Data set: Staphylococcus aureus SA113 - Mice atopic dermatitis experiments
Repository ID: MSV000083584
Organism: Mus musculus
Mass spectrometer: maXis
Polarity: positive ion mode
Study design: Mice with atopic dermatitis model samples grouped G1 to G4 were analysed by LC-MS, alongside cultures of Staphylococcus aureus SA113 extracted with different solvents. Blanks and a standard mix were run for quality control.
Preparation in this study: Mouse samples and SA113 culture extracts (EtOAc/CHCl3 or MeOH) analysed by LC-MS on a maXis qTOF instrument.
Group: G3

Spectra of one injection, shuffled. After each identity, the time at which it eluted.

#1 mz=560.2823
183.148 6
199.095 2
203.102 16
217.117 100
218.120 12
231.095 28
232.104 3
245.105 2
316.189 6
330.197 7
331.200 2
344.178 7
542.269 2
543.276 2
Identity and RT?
Ion C24H42N5O10+, likely [M+H]+ of C24H41N5O10; structure open. Likely class: Polypeptides. (p = 0.90). tR 146 s.
Ranked candidates for C24H41N5O10 [M+H]+: CCC(C)C(NC(=O)C(CCC(=O)O)NC(=O)C(N)C(C)O)C(=O)N1CCCC1C(=O)NC(C(=O)O)C(C)O (in silico), p=0.10; CC(C)CC(NC(=O)C(CCC(=O)O)NC(=O)C(N)C(C)O)C(=O)N1CCCC1C(=O)NC(C(=O)O)C(C)O (in silico), p=0.05; not listed, p=0.85
Peaks: 203.102: C8H15N2O4+; 231.095: C4H15N4O7+; 330.197: C10H28N5O7+; 344.178: C10H26N5O8+

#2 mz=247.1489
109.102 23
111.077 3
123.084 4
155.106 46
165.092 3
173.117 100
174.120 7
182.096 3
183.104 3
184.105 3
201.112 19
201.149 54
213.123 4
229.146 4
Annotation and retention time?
Ion C12H23O5+, likely [M+H]+ of C12H22O5; structure open. (p = 0.93). tR 244 s.
Peaks: 109.102: C8H13+; 155.106: C9H15O2+ loss of C3H8O3; 173.117: C9H17O3+ loss of C3H6O2; 201.112: C10H17O4+ loss of C2H6O; 201.149: C11H21O3+ loss of CH2O2

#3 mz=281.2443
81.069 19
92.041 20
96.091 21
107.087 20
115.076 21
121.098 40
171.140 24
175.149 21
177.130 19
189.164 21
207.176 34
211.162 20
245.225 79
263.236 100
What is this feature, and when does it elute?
The ion is C18H33O2+. (p = 0.91). tR 369 s.
Peaks: 81.069: C6H9+; 107.087: C8H11+; 115.076: C6H11O2+; 171.140: C10H19O2+; 207.176: C14H23O+ loss of C4H10O; 245.225: C18H29+ loss of 2 H2O; 263.236: C18H31O+ loss of H2O

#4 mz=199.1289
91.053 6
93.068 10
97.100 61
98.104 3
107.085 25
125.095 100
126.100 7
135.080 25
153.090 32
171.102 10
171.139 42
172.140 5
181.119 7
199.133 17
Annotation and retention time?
The ion is C11H19O3+. (p = 1.00). tR 264 s.
Peaks: 91.053: C7H7+; 97.100: C7H13+; 107.085: C8H11+ loss of C3H8O3; 125.095: C8H13O+ loss of C3H6O2; 135.080: C9H11O+ loss of C2H8O2; 153.090: C9H13O2+ loss of C2H6O; 171.102: C9H15O3+ loss of C2H4; 171.139: C10H19O2+ loss of CO; 199.133: precursor

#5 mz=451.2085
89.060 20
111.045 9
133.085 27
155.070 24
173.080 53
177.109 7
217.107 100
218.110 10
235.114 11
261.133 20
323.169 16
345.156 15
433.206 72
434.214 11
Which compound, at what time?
Ion C20H35O11+, likely [M+H]+ of C20H34O11; structure open. Likely class: Carboxylic acids and derivatives. (p = 0.93). tR 217 s.
Ranked candidates for C20H34O11 [M+H]+: O=C(O)CCCCC(=O)OCCOCCOC(=O)CCCCC(=O)OCCOCCO (in silico), p=0.08; O=C(CCCCC(=O)OCCOCCOC(=O)CCCCC(=O)OCCO)OCCO (in silico), p=0.06; not listed, p=0.86
Peaks: 89.060: C4H9O2+; 111.045: C6H7O2+; 133.085: C6H13O3+; 155.070: C8H11O3+; 173.080: C8H13O4+; 217.107: C10H17O5+; 235.114: C17H15O+; 261.133: C12H21O6+; 323.169: C14H27O8+; 345.156: C16H25O8+; 433.206: C20H33O10+ loss of H2O

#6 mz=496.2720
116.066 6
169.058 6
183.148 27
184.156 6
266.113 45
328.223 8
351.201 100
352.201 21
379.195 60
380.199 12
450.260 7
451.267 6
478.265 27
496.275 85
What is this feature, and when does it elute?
Ion C23H38N5O7+, likely [M+H]+ of C23H37N5O7; structure open. Likely class: Polypeptides. (p = 0.92). tR 180 s.
Ranked candidates for C23H37N5O7 [M+H]+: CCC(C)C(NC(=O)C1CCCN1C(=O)CNC(=O)C1CCC(=O)N1)C(=O)NC(C(=O)O)C(C)C (in silico), p=0.15; CC(C)CC(NC(=O)C1CCCN1C(=O)CNC(=O)C1CCC(=O)N1)C(=O)NC(C(=O)O)C(C)C (in silico), p=0.04; not listed, p=0.81
Peaks: 184.156: C8H18N5+; 266.113: C12H16N3O4+; 379.195: C18H27N4O5+; 478.265: C23H36N5O6+ loss of H2O; 496.275: precursor

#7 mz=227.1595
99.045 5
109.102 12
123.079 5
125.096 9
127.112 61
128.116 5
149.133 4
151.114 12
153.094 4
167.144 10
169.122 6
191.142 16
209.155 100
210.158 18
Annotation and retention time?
Ion C13H23O3+, likely [M+H]+ of C13H22O3; structure open. (p = 0.96). tR 187 s.
Peaks: 99.045: C5H7O2+; 109.102: C8H13+; 125.096: C8H13O+; 127.112: C8H15O+; 149.133: C11H17+ loss of C2H6O3; 167.144: C11H19O+ loss of C2H4O2; 169.122: C10H17O2+ loss of C3H6O; 191.142: C13H19O+ loss of 2 H2O; 209.155: C13H21O2+ loss of H2O

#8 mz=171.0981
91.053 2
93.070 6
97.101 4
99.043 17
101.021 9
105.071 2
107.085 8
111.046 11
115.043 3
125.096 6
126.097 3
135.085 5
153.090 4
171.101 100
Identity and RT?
Ion C9H15O3+, likely [M+H]+ of C9H14O3; structure open. (p = 0.91). tR 248 s.
Peaks: 93.070: C7H9+ loss of C2H6O3; 97.101: C7H13+ loss of C2H2O3; 99.043: C5H7O2+ loss of C4H8O; 105.071: C8H9+ loss of CH6O3; 107.085: C8H11+ loss of CH2O2 + H2O; 111.046: C6H7O2+ loss of C3H8O; 125.096: C8H13O+ loss of CH2O2; 171.101: precursor

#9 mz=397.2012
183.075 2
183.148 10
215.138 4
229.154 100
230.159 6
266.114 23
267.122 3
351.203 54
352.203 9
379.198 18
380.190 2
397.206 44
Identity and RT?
Ion C18H29N4O6+, likely [M+H]+ of C18H28N4O6; structure open. Likely class: Polypeptides. (p = 0.93). tR 160 s.
Ranked candidates for C18H28N4O6 [M+H]+: CCC(C)C(NC(=O)C1CCCN1C(=O)CNC(=O)C1CCC(=O)N1)C(=O)O (in silico), p=0.18; CC(C)CC(NC(=O)C1CCCN1C(=O)CNC(=O)C1CCC(=O)N1)C(=O)O (in silico), p=0.05; not listed, p=0.77
Peaks: 183.148: C10H19N2O+; 229.154: C11H21N2O3+; 266.114: C12H16N3O4+; 351.203: C17H27N4O4+ loss of CH2O2; 379.198: C18H27N4O5+ loss of H2O; 397.206: precursor

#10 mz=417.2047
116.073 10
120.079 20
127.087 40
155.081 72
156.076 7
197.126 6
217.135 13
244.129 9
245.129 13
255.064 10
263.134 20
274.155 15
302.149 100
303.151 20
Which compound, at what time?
Ion C21H29N4O5+, likely [M+H]+ of C21H28N4O5; structure open. Likely class: Polypeptides. (p = 0.96). tR 168 s.
Ranked candidates for C21H28N4O5 [M+H]+: NCC(=O)N1CCCC1C(=O)NC(Cc1ccccc1)C(=O)N1CCCC1C(=O)O (in silico), p=0.16; not listed, p=0.84
Peaks: 127.087: C6H11N2O+; 155.081: C7H11N2O2+; 156.076: C6H10N3O2+; 197.126: C5H17N4O4+; 217.135: C13H17N2O+; 244.129: C10H18N3O4+; 245.129: C14H17N2O2+; 263.134: C9H19N4O5+; 274.155: C15H20N3O2+; 302.149: C16H20N3O3+
